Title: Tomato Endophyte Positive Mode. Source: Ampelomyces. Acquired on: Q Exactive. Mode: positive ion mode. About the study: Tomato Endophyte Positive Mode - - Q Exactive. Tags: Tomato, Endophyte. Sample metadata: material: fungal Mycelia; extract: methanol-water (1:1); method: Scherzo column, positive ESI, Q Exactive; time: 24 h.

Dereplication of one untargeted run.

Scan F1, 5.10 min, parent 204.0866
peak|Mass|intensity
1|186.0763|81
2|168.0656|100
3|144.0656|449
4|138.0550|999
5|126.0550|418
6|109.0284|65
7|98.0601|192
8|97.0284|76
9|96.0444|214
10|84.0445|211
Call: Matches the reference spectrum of N-acetylglucosamine. Formula C8H15NO6, ion [M+H-H2O]+, structure CC(O)=NC1C(O)OC(CO)C(O)C1O. The isomer N-Acetyl-D-Mannosamine (CC(=O)NC(C=O)C(O)C(O)C(O)CO) fits about as well.
Fragment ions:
- m/z 84.0445 C4H6NO+
- m/z 96.0444 C5H6NO+
- m/z 97.0284 C5H5O2+
- m/z 98.0601 C5H8NO+
- m/z 109.0284 C6H5O2+ loss of C2H9NO3
- m/z 126.0550 C6H8NO2+ loss of C2H6O3
- m/z 138.0550 C7H8NO2+ loss of CH6O3
- m/z 144.0656 C6H10NO3+ loss of C2H4O2
- m/z 168.0656 C8H10NO3+ loss of 2 H2O
- m/z 186.0763 C8H12NO4+ loss of H2O

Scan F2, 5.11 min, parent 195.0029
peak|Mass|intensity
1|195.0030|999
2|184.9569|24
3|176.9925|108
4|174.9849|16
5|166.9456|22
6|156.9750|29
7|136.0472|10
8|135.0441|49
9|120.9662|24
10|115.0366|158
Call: C3H9NaO6P+; most likely C3H9O6P as [M+Na]+. No structure assigned.
Ranked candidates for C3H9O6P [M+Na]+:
- Glycerol 3-phosphate, O=P(O)(O)OCC(O)CO 44%
- Glycerol 2-phosphate, O=P(O)(O)OC(CO)CO 11%
- O=[PH](O)OOCC(O)CO (in silico) 8%
- 1-hydroxypropan-2-yloxy dihydrogen phosphate, CC(CO)OOP(=O)(O)O 5%
- other 32%
Fragment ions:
- m/z 115.0366 C3H8NaO3+ loss of HPO3
- m/z 120.9662 H3NaO4P+ loss of C3H6O2
- m/z 176.9925 C3H7NaO5P+ loss of H2O
- m/z 195.0030 precursor

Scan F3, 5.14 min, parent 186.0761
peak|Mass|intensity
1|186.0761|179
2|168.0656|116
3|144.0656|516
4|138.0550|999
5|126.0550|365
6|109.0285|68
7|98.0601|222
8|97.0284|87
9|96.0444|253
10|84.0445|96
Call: The ion is C8H12NO4+. Likely class: Organooxygen compounds.
Ranked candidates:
- N-acetylglucosamine, CC(=O)NC1C(O)OC(CO)C(O)C1O as [M+H-2H2O]+ 30%
- N-Acetyl-D-Mannosamine, CC(=O)NC(C=O)C(O)C(O)C(O)CO as [M+H-2H2O]+ 13%
- CC(=O)NC1C2OCC(O2)C(O)C1O as [M+H-H2O]+ 9%
- 2-Acetamidoglucal, CC(=O)NC1=COC(CO)C(O)C1O as [M+H-H2O]+ 8%
- CC(=O)NC1=CC(O)C(CO)OC1O as [M+H-H2O]+ 6%
- other 34%
Fragment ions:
- m/z 84.0445 C4H6NO+
- m/z 96.0444 C5H6NO+ loss of C3H6O3
- m/z 97.0284 C5H5O2+ loss of C3H7NO2
- m/z 98.0601 C5H8NO+ loss of C3H4O3
- m/z 109.0285 C6H5O2+ loss of C2H7NO2
- m/z 126.0550 C6H8NO2+ loss of C2H4O2
- m/z 138.0550 C7H8NO2+ loss of CH4O2
- m/z 144.0656 C6H10NO3+ loss of C2H2O
- m/z 168.0656 C8H10NO3+ loss of H2O
- m/z 186.0761 precursor
